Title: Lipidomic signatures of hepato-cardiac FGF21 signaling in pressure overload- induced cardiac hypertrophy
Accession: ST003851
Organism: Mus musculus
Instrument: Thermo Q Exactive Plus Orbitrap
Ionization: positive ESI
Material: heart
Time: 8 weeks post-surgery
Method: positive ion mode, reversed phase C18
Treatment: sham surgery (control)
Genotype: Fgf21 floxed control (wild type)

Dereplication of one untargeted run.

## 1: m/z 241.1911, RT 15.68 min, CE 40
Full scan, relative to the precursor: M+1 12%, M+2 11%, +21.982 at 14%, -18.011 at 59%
56.050;7 <C3H6N+>|58.066;22 <C3H8N+>|70.066;11 <C4H8N+>|71.050;20 <C4H7O+>|72.082;11 <C4H10N+>|82.066;5 <C5H8N+>|84.082;10 <C5H10N+>|86.097;13 <C5H12N+>|95.061;9 <C5H7N2+>|96.081;13 <C6H10N+>|102.092;8 <C5H12NO+>|113.097;5 <C7H13O+>|121.089;11 <C8H11N+•>|122.097;9|124.076;9 <C7H10NO+>|125.108;6 <C7H13N2+>|135.092;11|137.107;12 <C8H13N2+>|138.092;11 <C8H12NO+>|140.107;6 <C8H14NO+>|146.097;7 <C10H12N+>|152.119;6|164.107;40 <C10H14NO+>|177.139;20 <C11H17N2+>|181.134;100 <C10H17N2O+>|194.166;7|223.179;10|241.192;61 <C13H25N2O2+ (precursor)>
Assignment: Tentative composition C13H25N2O2+. This ion alone may not settle the call.

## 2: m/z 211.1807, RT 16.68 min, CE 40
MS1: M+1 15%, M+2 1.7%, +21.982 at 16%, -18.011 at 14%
56.050;7 <C3H6N+>|58.066;32 <C3H8N+>|70.066;35 <C4H8N+>|72.082;4 <C4H10N+>|83.050;4 <C5H7O+>|84.082;19 <C5H10N+>|96.081;5 <C6H10N+>|98.097;4 <C6H12N+>|107.086;6 <C8H11+>|108.081;6 <C7H10N+>|110.097;14 <C7H12N+>|111.081;19 <C7H11O+>|122.097;4|124.112;19 <C8H14N+>|125.096;41 <C8H13O+>|136.112;5 <C9H14N+>|138.091;4 <C8H12NO+>|140.107;7 <C8H14NO+>|142.123;9 <C8H16NO+>|150.128;22 <C10H16N+>|152.107;4 <C9H14NO+>|154.123;18 <C9H16NO+>|154.142;5|168.138;47 <C10H18NO+>|193.134;10|193.170;26 <C12H21N2+>|194.154;20 <C12H20NO+>|211.180;100 <C12H23N2O+ (precursor)>
Assignment: Ion C12H23N2O+, likely [M+H]+ of C12H22N2O; structure open.

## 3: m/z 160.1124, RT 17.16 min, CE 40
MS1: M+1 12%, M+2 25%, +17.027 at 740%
55.055;2|56.050;4 <C3H6N+>|58.066;12 <C3H8N+>|59.050;2|71.050;3|72.082;2|81.070;1|82.066;1|84.045;3|84.082;33 <C5H10N+>|96.081;3 <C6H10N+>|99.081;2|100.076;8|102.056;1|114.092;3|117.058;7 <C8H7N+•>|124.112;5|128.062;2|130.065;3 <C9H8N+>|131.073;7 <C9H9N+•>|132.081;7 <C9H10N+>|142.087;2|142.123;51|143.085;2|144.081;19 <C10H10N+>|145.089;58 <C10H11N+•>|158.097;4|160.112;100 <C11H14N+ (precursor)>
Assignment: Composition C11H14N+; not identified further.

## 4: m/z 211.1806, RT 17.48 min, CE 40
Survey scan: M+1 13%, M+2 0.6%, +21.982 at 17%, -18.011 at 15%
56.050;7 <C3H6N+>|58.066;33 <C3H8N+>|70.066;35 <C4H8N+>|72.082;5 <C4H10N+>|83.050;4 <C5H7O+>|84.082;18 <C5H10N+>|96.081;5 <C6H10N+>|98.097;4 <C6H12N+>|107.086;6 <C8H11+>|108.081;4 <C7H10N+>|110.097;13 <C7H12N+>|111.081;21 <C7H11O+>|124.112;20 <C8H14N+>|125.096;41 <C8H13O+>|136.076;4|136.112;6 <C9H14N+>|138.091;4 <C8H12NO+>|140.107;9 <C8H14NO+>|142.123;9 <C8H16NO+>|150.128;20 <C10H16N+>|151.111;4|154.123;20 <C9H16NO+>|154.142;6|168.138;45 <C10H18NO+>|193.134;10|193.170;24 <C12H21N2+>|194.154;20 <C12H20NO+>|211.180;100 <C12H23N2O+ (precursor)>
Assignment: Ion C12H23N2O+, likely [M+H]+ of C12H22N2O; structure open.

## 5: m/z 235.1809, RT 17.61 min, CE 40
58.066;20 <C3H8N+>|70.066;21 <C4H8N+>|72.082;21 <C4H10N+>|84.082;12 <C5H10N+>|94.066;23 <C6H8N+>|108.081;21 <C7H10N+>|120.081;18 <C8H10N+>|121.077;13 <C7H9N2+>|122.097;28|123.092;27 <C7H11N2+>|132.081;12 <C9H10N+>|134.097;59|135.092;22|136.076;12 <C8H10NO+>|148.087;13|149.107;34 <C9H13N2+>|151.086;12|151.123;38 <C9H15N2+>|163.123;22 <C10H15N2+>|164.119;19|175.124;34 <C11H15N2+>|178.134;35|189.139;18 <C12H17N2+>|192.153;19 <C13H20O+•>|193.097;14|193.133;19|206.166;23|235.182;100 <C14H23N2O+ (precursor)>
Assignment: Composition C14H23N2O+; not identified further. This ion alone may not settle the call.

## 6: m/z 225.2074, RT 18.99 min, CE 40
58.066;100 <C3H8N+>|70.066;44 <C4H8N+>|72.082;14 <C4H10N+>|84.081;53 <C5H10N+>|85.089;17|86.097;11 <C5H12N+>|87.092;10 <C4H11N2+>|98.097;12 <C6H12N+>|108.081;12 <C7H10N+>|110.097;13 <C7H12N+>|111.081;11|122.097;11|123.092;13 <C7H11N2+>|124.112;23 <C8H14N+>|125.096;43|137.107;18 <C8H13N2+>|139.123;28 <C8H15N2+>|142.123;10|150.128;14 <C10H16N+>|151.123;25 <C9H15N2+>|164.144;26 <C11H18N+>|165.139;10 <C10H17N2+>|168.138;61|179.154;17 <C11H19N2+>|182.154;21|191.154;14|207.186;19|225.208;90 <C12H25N4+ (precursor)>
Assignment: Composition C12H25N4+; not identified further. This ion alone may not settle the call.

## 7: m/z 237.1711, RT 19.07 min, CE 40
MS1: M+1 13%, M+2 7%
58.066;11 <C3H8N+>|70.066;29 <C4H8N+>|72.082;8 <C4H10N+>|82.066;14 <C5H8N+>|86.097;8 <C5H12N+>|94.066;34 <C6H8N+>|96.081;9 <C6H10N+>|99.092;16 <C5H11N2+>|106.066;16 <C7H8N+>|111.092;19 <C6H11N2+>|120.081;8 <C8H10N+>|122.097;15|123.092;60 <C7H11N2+>|134.097;18|135.092;7|137.071;8 <C7H9N2O+>|137.108;8 <C8H13N2+>|139.087;19 <C7H11N2O+>|151.087;20 <C8H11N2O+>|151.123;16 <C9H15N2+>|163.123;10 <C10H15N2+>|177.103;8 <C10H13N2O+>|177.138;10|179.118;23 <C10H15N2O+>|180.113;14 <C9H14N3O+>|195.113;17|208.145;22 <C11H18N3O+>|237.172;100 <C12H21N4O+ (precursor)>
Assignment: Ion C12H21N4O+; neutral C12H20N4O, RDBE 5; structure open.

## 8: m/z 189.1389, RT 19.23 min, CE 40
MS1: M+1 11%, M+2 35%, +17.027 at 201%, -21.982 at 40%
56.051;2 <C3H6N+>|58.066;2 <C3H8N+>|84.082;2 <C5H10N+>|91.055;2 <C7H7+>|94.066;3 <C6H8N+>|108.081;2 <C7H10N+>|120.081;2 <C8H10N+>|125.116;2|132.081;8 <C9H10N+>|134.097;1|143.127;2|144.081;1 <C10H10N+>|146.084;1|146.096;5 <C10H12N+>|147.092;5 <C9H11N2+>|148.112;6 <C10H14N+>|157.088;3|159.092;2|160.099;1|160.112;3 <C11H14N+>|161.107;3 <C10H13N2+>|161.137;1|172.112;28 <C12H14N+>|173.107;3|174.079;1|174.115;13 <C11H14N2+•>|187.123;2|189.139;100 <C12H17N2+ (precursor)>
Assignment: Composition C12H17N2+; not identified further.
